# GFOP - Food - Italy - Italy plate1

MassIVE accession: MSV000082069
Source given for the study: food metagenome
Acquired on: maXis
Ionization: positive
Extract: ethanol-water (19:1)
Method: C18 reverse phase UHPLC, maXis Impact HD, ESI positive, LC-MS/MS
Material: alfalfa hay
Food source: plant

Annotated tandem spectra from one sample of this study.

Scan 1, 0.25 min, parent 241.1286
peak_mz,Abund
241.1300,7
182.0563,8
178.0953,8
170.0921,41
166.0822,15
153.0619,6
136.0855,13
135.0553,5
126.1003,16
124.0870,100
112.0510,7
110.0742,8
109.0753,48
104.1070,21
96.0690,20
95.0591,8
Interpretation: Likely formula C10H16N4O3 ([M+H]+, ion C10H17N4O3+). Likely class: Peptidomimetics.
Peaks: m/z 95.0591 C5H7N2+; m/z 104.1070 C5H14NO+; m/z 109.0753 C6H9N2+; m/z 124.0870 C6H10N3+; m/z 135.0553 C7H7N2O+; m/z 136.0855 C7H10N3+; m/z 170.0921 C7H12N3O2+ (loss of C3H5NO); m/z 241.1300 C10H17N4O3+ precursor
Chance of each structure for C10H16N4O3 [M+H]+: Balenine, Cn1cnc(CC(NC(=O)CCN)C(=O)O)c1 (10%); Anserine, Cn1cncc1CC(NC(=O)CCN)C(=O)O (10%); 2-(3-aminopropanoylamino)-3-(4H-imidazol-4-yl)butanoic acid, CC(C1C=NC=N1)C(NC(=O)CCN)C(=O)O (5%); other (75%)

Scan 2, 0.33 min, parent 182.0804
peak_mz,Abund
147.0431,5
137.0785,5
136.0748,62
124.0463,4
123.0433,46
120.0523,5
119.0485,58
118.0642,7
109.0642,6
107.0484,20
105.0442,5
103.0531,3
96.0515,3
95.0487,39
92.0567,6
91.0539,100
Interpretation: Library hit: Tyrosine; C9H11NO3; [M+H]+; NC(Cc1ccc(O)cc1)C(=O)O.
Peaks: m/z 91.0539 C7H7+ benzyl/tropylium; m/z 95.0487 C6H7O+ (*c1ccc(O)cc1); m/z 103.0531 C8H7+ (loss of CH5NO3); m/z 107.0484 C7H7O+ hydroxybenzyl; m/z 109.0642 C7H9O+ (*Cc1ccc(O)cc1); m/z 118.0642 C8H8N+ (loss of CH2O2 + H2O); m/z 119.0485 C8H7O+ (loss of CH5NO2); m/z 123.0433 C7H7O2+ (loss of C2H5NO); m/z 136.0748 C8H10NO+ tyrosine immonium; m/z 147.0431 C9H7O2+ (loss of H2O + NH3)

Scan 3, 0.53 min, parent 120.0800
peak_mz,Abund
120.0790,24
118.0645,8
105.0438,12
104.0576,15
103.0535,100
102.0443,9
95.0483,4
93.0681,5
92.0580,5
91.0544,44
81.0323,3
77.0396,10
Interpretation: The ion is C8H10N+.
Peaks: m/z 91.0544 C7H7+ (loss of CH3N); m/z 103.0535 C8H7+ (loss of NH3); m/z 120.0790 C8H10N+ precursor

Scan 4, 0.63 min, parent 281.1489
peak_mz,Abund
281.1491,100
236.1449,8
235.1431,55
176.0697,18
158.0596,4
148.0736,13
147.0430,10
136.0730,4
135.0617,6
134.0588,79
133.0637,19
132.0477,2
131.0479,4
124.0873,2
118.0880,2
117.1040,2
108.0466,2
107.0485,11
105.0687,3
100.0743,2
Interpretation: Tentative composition C14H21N2O4+.
Peaks: m/z 105.0687 C8H9+; m/z 107.0485 C7H7O+; m/z 131.0479 C9H7O+; m/z 133.0637 C9H9O+; m/z 134.0588 C8H8NO+; m/z 147.0430 C9H7O2+; m/z 176.0697 C10H10NO2+; m/z 235.1431 C13H19N2O2+ (loss of CH2O2); m/z 281.1491 C14H21N2O4+ precursor
Chance of each structure for C14H20N2O4 [M+H]+: CCC(C)C(N=Cc1c(CO)cnc(C)c1O)C(=O)O (17%); Val-Tyr, CC(C)C(N)C(=O)NC(Cc1ccc(O)cc1)C(=O)O (3%); other (80%)

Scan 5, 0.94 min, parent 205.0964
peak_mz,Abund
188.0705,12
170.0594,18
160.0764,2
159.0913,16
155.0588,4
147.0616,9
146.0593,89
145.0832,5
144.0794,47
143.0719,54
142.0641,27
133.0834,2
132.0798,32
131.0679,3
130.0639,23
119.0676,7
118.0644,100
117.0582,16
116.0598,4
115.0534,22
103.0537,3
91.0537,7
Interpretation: [M+H]+, C11H12N2O2, NC(Cc1c[nH]c2ccccc12)C(=O)O, Tryptophan [level 2].
Peaks: m/z 91.0537 C7H7+; m/z 115.0534 C9H7+ (loss of C2H6N2O2); m/z 118.0644 C8H8N+ (*c1c[nH]c2ccccc12); m/z 130.0639 C9H8N+ indolylmethyl (quinolinium); m/z 132.0798 C9H10N+ (*Cc1c[nH]c2ccccc12); m/z 142.0641 C10H8N+ (loss of CH5NO2); m/z 143.0719 C10H9N+•; m/z 144.0794 C10H10N+ (loss of CH3NO2); m/z 146.0593 C9H8NO+ (loss of C2H5NO); m/z 159.0913 C10H11N2+ tryptophan immonium; m/z 170.0594 C11H8NO+ (loss of H2O + NH3); m/z 188.0705 C11H10NO2+ (loss of NH3)

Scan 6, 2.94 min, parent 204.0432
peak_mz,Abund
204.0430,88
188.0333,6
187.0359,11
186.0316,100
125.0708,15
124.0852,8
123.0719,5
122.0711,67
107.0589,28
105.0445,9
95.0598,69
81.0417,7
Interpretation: The ion is C6H10N3O3S+.
Peaks: m/z 95.0598 C5H7N2+; m/z 105.0445 C6H5N2+ (loss of H5NO3S); m/z 107.0589 C6H7N2+ (loss of H3NO3S); m/z 122.0711 C6H8N3+ (loss of H2O3S); m/z 125.0708 C6H9N2O+ (loss of HNO2S); m/z 186.0316 C6H8N3O2S+ (loss of H2O); m/z 204.0430 C6H10N3O3S+ precursor

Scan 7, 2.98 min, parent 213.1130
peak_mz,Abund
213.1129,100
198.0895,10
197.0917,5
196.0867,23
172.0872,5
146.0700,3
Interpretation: Tentative composition C12H13N4+.
Peaks: m/z 146.0700 C8H8N3+ (loss of C4H5N); m/z 196.0867 C12H10N3+ (loss of NH3); m/z 198.0895 C11H10N4+•; m/z 213.1129 C12H13N4+ precursor

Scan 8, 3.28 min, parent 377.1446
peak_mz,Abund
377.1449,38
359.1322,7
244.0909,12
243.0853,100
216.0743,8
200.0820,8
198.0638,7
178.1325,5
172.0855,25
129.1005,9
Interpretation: Level 2: Riboflavin | C17H20N4O6 | [M+H]+ | Cc1cc2nc3c(=O)[nH]c(=O)nc-3n(CC(O)C(O)C(O)CO)c2cc1C. Belongs to Organoheterocyclic compounds / Pteridines and derivatives.
Peaks: m/z 172.0855 C10H10N3+; m/z 359.1322 C17H19N4O5+ (loss of H2O); m/z 377.1449 C17H21N4O6+ precursor
